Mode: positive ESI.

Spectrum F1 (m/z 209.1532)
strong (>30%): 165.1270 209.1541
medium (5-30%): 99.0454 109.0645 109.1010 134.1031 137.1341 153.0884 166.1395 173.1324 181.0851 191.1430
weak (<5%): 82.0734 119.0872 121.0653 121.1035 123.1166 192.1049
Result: Fragments: 191.1430 C13H19O+, 173.1324 C13H17+, 165.1270 C11H17O+, 121.0653 C8H9O+, 109.1010 C8H13+, 109.0645 C7H9O+. Composition C13H21O2+; not identified further. (p = 0.98). RT 3.3 min.
Chance of each structure for C13H20O2 [M+H]+: CC(=O)C=CC12OC1(C)CCCC2(C)C: 25%; CC1CC=C2C(C)(C)CC(=O)CC2(C)O1: 7%; CC1=CC(=O)CC(C)(C)C1=CCC(C)O: 4%; other: 64%

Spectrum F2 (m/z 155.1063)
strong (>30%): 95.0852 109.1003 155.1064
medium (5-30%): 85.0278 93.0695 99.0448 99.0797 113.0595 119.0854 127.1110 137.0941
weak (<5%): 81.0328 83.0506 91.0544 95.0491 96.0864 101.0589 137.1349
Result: Fragments: 109.1003 C8H13+, 95.0852 C7H11+, 85.0278 C4H5O2+. Composition C9H15O2+; not identified further. (p = 1.00). RT 3.4 min.

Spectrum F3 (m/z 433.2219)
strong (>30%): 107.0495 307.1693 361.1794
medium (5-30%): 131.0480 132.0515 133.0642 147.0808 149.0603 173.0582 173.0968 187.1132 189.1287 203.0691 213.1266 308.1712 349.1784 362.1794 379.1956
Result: Main product ions: 361.1794 C24H25O3+, 307.1693 C21H23O2+, 131.0480 C9H7O+, 107.0495 C7H7O+. Likely formula C24H32O7 ([M+H]+, ion C24H33O7+). (p = 0.99). RT 3.5 min.

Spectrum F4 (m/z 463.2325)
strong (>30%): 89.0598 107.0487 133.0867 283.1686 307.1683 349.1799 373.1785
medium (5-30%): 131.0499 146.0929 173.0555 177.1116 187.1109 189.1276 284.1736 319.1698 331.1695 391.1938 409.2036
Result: Likely formula C25H34O8 ([M+H]+, ion C25H35O8+). (p = 0.96). RT 3.5 min.
Chance of each structure for C25H34O8 [M+H]+: OCC1OC(OC(CCCCc2ccc(O)cc2)CCc2ccc(O)cc2)C(O)C(O)C1O: 10%; other: 90%

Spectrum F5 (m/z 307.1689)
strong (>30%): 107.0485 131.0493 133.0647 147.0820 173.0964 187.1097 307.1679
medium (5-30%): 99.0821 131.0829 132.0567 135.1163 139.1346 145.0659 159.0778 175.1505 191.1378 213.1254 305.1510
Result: Composition C21H23O2+; not identified further. Possibly formed in the source. (p = 0.93). RT 3.5 min.

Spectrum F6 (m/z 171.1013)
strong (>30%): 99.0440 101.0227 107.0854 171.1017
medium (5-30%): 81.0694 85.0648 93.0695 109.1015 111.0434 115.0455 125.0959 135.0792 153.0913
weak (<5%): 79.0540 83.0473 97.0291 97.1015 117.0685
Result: Fragment formulas: 107.0854 C8H11+, 101.0227 C4H5O3+, 99.0440 C5H7O2+. Composition C9H15O3+; not identified further. (p = 1.00). RT 3.9 min.

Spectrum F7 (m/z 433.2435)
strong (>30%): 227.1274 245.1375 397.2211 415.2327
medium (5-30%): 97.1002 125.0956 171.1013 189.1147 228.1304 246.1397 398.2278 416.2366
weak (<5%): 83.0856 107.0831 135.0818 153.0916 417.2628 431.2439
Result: Main product ions: 415.2327 C21H35O8+, 245.1375 C12H21O5+, 227.1274 C12H19O4+. Tentative composition C21H37O9+. RT 4.2 min.

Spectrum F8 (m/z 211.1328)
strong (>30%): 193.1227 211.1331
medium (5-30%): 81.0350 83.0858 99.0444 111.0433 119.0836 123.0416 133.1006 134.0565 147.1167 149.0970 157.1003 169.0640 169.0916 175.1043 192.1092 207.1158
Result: Assigned ions: 193.1227 C12H17O2+, 111.0433 C6H7O2+. Composition C12H19O3+; not identified further. (p = 0.99). RT 4.3 min.

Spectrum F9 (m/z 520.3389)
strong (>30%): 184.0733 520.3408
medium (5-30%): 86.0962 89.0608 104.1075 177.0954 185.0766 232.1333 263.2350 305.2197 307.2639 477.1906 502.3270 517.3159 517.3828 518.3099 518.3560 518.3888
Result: Peaks explained: 502.3270 C26H49NO6P+, 184.0733 C5H15NO4P+, 104.1075 C5H14NO+. Lipid: LPC 18:2 (C26H50NO7P, [M+H]+). RT 5.9 min.

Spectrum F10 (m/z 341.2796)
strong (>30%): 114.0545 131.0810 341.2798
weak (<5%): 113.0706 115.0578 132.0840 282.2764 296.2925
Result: Fragment formulas: 131.0810 C5H11N2O2+, 114.0545 C5H8NO2+. Likely formula C19H36N2O3 ([M+H]+, ion C19H37N2O3+). (p = 0.93). RT 6.0 min.
Chance of each structure for C19H36N2O3 [M+H]+: CCCCCCCCCCCCCC(=O)NCCN1CCOC1=O (in silico): 16%; other: 84%

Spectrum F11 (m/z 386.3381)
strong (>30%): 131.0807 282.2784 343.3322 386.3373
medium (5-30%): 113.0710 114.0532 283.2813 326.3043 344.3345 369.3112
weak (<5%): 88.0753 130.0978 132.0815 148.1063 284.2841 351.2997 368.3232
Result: Peaks explained: 369.3112 C21H41N2O3+, 326.3043 C20H40NO2+, 282.2784 C18H36NO+, 131.0807 C5H11N2O2+, 113.0710 C5H9N2O+, 88.0753 C4H10NO+. Likely formula C21H43N3O3 ([M+H]+, ion C21H44N3O3+). (p = 0.98). RT 6.2 min.
Chance of each structure for C21H43N3O3 [M+H]+: CCCCCCCCCCCCCCCC(=O)NCCN(CCO)C(N)=O (in silico): 21%; other: 79%

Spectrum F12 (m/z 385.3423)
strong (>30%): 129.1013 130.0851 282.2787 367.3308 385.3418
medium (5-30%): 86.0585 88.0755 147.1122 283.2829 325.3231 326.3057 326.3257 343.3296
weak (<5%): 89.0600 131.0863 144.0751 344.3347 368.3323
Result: Main product ions: 367.3308 C22H43N2O2+, 282.2787 C18H36NO+. Likely formula C22H44N2O3 ([M+H]+, ion C22H45N2O3+). Likely class: Carboxylic acids and derivatives. (p = 0.99). RT 6.4 min.
Chance of each structure for C22H44N2O3 [M+H]+: CCCCCCCCCCCCCCCC(=O)NCCN(CCO)C(C)=O (in silico): 16%; other: 84%

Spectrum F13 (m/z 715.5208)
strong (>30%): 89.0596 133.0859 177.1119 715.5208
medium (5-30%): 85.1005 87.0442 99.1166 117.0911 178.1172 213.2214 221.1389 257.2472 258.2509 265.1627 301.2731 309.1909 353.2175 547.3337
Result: Peaks explained: 133.0859 C6H13O3+, 89.0596 C4H9O2+. Likely formula C36H74O13 ([M+H]+, ion C36H75O13+). Likely class: Organooxygen compounds. (p = 0.96). RT 6.4 min.
Chance of each structure for C36H74O13 [M+H]+: CCCCCCCCCCCCOCCOCCOCCOCCOCCOCCOCCOCCOCCOCCOCCOCCO: 30%; other: 70%

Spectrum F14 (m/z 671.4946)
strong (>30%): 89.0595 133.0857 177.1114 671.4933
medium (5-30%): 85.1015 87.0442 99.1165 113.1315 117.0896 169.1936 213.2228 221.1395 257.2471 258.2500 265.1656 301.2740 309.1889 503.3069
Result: Fragments: 257.2471 C16H33O2+, 177.1114 C8H17O4+, 133.0857 C6H13O3+, 99.1165 C7H15+, 89.0595 C4H9O2+, 85.1015 C6H13+. Likely formula C34H70O12 ([M+H]+, ion C34H71O12+). Likely class: Organooxygen compounds. (p = 0.96). RT 6.4 min.
Chance of each structure for C34H70O12 [M+H]+: CCCCCCCCCCCCOCCOCCOCCOCCOCCOCCOCCOCCOCCOCCOCCO: 45%; other: 55%

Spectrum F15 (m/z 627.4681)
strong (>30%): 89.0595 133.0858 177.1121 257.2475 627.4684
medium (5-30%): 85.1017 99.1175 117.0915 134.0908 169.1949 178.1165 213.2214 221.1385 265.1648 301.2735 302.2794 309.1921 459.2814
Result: Main product ions: 257.2475 C16H33O2+, 177.1121 C8H17O4+, 133.0858 C6H13O3+, 89.0595 C4H9O2+. Likely formula C32H66O11 ([M+H]+, ion C32H67O11+). (p = 0.98). RT 6.4 min.
Chance of each structure for C32H66O11 [M+H]+: CCCCCCCCCCCCOCCOCCOCCOCCOCCOCCOCCOCCOCCOCCO: 46%; other: 54%

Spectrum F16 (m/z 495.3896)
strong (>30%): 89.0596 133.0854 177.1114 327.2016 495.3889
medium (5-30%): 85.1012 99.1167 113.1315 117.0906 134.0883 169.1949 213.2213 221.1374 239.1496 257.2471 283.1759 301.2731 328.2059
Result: Assigned ions: 257.2471 C16H33O2+, 177.1114 C8H17O4+, 133.0854 C6H13O3+, 89.0596 C4H9O2+. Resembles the [M+H]+ spectrum of Laureth-5 (CCCCCCCCCCCCOCCOCCOCCOCCOCCO, m/z 407.3367); the precursor differs by +C4H8O2. So [M+H]+ of C26H54O8. Treat the relationship as a lead only. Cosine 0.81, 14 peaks. RT 6.4 min.

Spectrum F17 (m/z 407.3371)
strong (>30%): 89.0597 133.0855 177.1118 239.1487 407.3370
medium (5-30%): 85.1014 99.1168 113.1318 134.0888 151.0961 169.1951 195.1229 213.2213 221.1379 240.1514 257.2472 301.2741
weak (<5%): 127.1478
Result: Fragments: 239.1487 C10H23O6+, 169.1951 C12H25+, 85.1014 C6H13+. Laureth-5, C22H46O6, [M+H]+, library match (level 2). SMILES CCCCCCCCCCCCOCCOCCOCCOCCOCCO Branching and double-bond position are not determined by this spectrum. Compound class: Organic oxygen compounds > Organooxygen compounds. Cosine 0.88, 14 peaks. RT 6.5 min.

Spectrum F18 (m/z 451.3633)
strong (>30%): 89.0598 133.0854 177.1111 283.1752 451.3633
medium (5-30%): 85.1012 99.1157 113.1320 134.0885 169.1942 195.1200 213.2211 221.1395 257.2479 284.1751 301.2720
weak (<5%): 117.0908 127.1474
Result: Peaks explained: 301.2720 C18H37O3+, 283.1752 C12H27O7+, 213.2211 C14H29O+, 169.1942 C12H25+, 113.1320 C8H17+, 85.1012 C6H13+. Likely formula C24H50O7 ([M+H]+, ion C24H51O7+). Likely class: Organooxygen compounds. (p = 0.99). RT 6.5 min.
Chance of each structure for C24H50O7 [M+H]+: Hexaethylene glycol monododecyl ether, CCCCCCCCCCCCOCCOCCOCCOCCOCCOCCO: 46%; other: 54%

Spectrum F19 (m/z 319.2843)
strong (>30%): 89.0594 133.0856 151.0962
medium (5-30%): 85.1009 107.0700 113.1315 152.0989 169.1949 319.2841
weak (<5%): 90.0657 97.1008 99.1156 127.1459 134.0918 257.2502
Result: Assigned ions: 151.0962 C6H15O4+, 107.0700 C4H11O3+, 85.1009 C6H13+. [M+H]+, C18H38O4, CCCCCCCCCCCCOCCOCCOCCO, Triethylene Glycol Monododecyl Ether [level 2] Chain, branch and double-bond positions are not determined. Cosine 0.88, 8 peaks. RT 6.5 min.

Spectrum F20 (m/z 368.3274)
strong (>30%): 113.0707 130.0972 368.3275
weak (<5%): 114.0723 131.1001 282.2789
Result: Main product ions: 282.2789 C18H36NO+, 130.0972 C5H12N3O+, 113.0707 C5H9N2O+. Likely formula C21H41N3O2 ([M+H]+, ion C21H42N3O2+). (p = 0.94). RT 6.5 min.
Chance of each structure for C21H41N3O2 [M+H]+: CCCCCCCCCCCCCCCC(=O)NCCN1CCNC1=O (in silico): 24%; other: 76%

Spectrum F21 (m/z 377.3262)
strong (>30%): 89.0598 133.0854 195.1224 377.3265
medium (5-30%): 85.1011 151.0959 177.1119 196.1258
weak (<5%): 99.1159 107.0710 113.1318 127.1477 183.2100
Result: Fragments: 195.1224 C8H19O5+, 85.1011 C6H13+. Likely formula C21H44O5 ([M+H]+, ion C21H45O5+). Likely class: Organooxygen compounds. (p = 0.99). RT 6.6 min.
Chance of each structure for C21H44O5 [M+H]+: 2-[2-[2-(2-tridecoxyethoxy)ethoxy]ethoxy]ethanol, CCCCCCCCCCCCCOCCOCCOCCOCCO: 43%; 2-[2-[2-[2-(11-methyldodecoxy)ethoxy]ethoxy]ethoxy]ethanol, CC(C)CCCCCCCCCCOCCOCCOCCOCCO: 5%; other: 52%

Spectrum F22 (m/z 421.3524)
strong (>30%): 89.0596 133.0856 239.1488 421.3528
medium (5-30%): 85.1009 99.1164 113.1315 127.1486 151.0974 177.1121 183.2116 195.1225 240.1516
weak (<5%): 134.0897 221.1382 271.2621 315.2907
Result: Fragment formulas: 239.1488 C10H23O6+, 113.1315 C8H17+, 85.1009 C6H13+. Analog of Laureth-5 (CCCCCCCCCCCCOCCOCCOCCOCCOCCO); mass difference +14.0157, +CH2. Likely C23H48O6, observed as [M+H]+. Probably one more CH2 (methylated form or homolog); the site is not known. Treat the relationship as a lead only. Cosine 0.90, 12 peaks. RT 6.6 min.

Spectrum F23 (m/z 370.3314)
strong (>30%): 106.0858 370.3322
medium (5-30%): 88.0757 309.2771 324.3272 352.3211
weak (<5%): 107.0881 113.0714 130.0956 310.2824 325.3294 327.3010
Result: Fragment formulas: 309.2771 C20H37O2+, 106.0858 C4H12NO2+, 88.0757 C4H10NO+. Level 3: C22H43NO3 | [M+H]+ | FA 18:1 amide of diethanolamine or isomer. The chain is known only by its carbons and double bonds. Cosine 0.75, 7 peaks. RT 6.6 min.

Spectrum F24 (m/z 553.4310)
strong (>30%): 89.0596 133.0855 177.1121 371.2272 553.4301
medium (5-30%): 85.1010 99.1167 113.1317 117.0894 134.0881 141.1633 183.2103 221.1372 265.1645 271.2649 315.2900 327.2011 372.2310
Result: Peaks explained: 371.2272 C16H35O9+, 221.1372 C10H21O5+, 183.2103 C13H27+, 177.1121 C8H17O4+, 133.0855 C6H13O3+, 89.0596 C4H9O2+. Likely formula C29H60O9 ([M+H]+, ion C29H61O9+). Likely class: Organooxygen compounds. (p = 0.98). RT 6.7 min.
Chance of each structure for C29H60O9 [M+H]+: CCCCCCCCCCCCCOCCOCCOCCOCCOCCOCCOCCOCCO: 36%; CC(C)CCCCCCCCCCOCCOCCOCCOCCOCCOCCOCCOCCO: 5%; other: 59%

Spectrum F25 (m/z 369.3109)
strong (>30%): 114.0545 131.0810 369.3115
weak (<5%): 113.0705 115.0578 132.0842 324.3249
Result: Assigned ions: 131.0810 C5H11N2O2+, 114.0545 C5H8NO2+. Tentative composition C21H41N2O3+. (p = 0.79). RT 6.7 min.

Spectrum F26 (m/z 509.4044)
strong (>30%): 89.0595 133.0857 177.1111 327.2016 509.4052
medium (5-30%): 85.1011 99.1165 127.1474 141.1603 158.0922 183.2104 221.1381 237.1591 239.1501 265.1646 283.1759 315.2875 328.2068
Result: Fragment formulas: 183.2104 C13H27+, 85.1011 C6H13+. Likely formula C27H56O8 ([M+H]+, ion C27H57O8+). (p = 0.90). RT 6.7 min.
Chance of each structure for C27H56O8 [M+H]+: CCCCCCCCCCCCCOCCOCCOCCOCCOCCOCCOCCO: 27%; CC(C)CCCCCCCCCCOCCOCCOCCOCCOCCOCCOCCO: 11%; other: 62%

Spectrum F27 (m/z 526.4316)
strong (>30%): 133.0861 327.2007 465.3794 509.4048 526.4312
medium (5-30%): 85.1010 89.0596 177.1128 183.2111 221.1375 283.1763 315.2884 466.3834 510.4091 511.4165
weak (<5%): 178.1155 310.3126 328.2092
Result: Peaks explained: 509.4048 C27H57O8+, 327.2007 C14H31O8+, 85.1010 C6H13+. Likely formula C27H56O8 ([M+NH4]+, ion C27H60NO8+). Likely class: Organooxygen compounds. (p = 0.90). RT 6.7 min.
Chance of each structure for C27H56O8 [M+NH4]+: CCCCCCCCCCCCCOCCOCCOCCOCCOCCOCCOCCO: 23%; CC(C)CCCCCCCCCCOCCOCCOCCOCCOCCOCCOCCO: 16%; other: 61%

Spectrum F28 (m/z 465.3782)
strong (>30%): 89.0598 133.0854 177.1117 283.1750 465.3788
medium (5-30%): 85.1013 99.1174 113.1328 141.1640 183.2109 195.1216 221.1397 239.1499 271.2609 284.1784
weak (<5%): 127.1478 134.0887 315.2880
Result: Fragment formulas: 283.1750 C12H27O7+, 195.1216 C8H19O5+, 183.2109 C13H27+, 141.1640 C10H21+, 113.1328 C8H17+, 85.1013 C6H13+. Likely formula C25H52O7 ([M+H]+, ion C25H53O7+). (p = 0.99). RT 6.7 min.
Chance of each structure for C25H52O7 [M+H]+: CCCCCCCCCCCCCOCCOCCOCCOCCOCCOCCO: 34%; CC(C)CCCCCCCCCCOCCOCCOCCOCCOCCOCCO: 13%; other: 53%

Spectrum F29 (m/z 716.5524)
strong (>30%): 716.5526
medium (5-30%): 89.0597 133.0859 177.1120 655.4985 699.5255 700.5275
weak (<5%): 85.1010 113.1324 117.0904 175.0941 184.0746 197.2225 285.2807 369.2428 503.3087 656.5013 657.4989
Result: Likely formula C36H74O12 ([M+NH4]+, ion C36H78NO12+). Likely class: Organooxygen compounds. (p = 0.93). RT 7.0 min.
Chance of each structure for C36H74O12 [M+NH4]+: CCCCCCCCCCCCCCOCCOCCOCCOCCOCCOCCOCCOCCOCCOCCOCCO: 45%; other: 55%
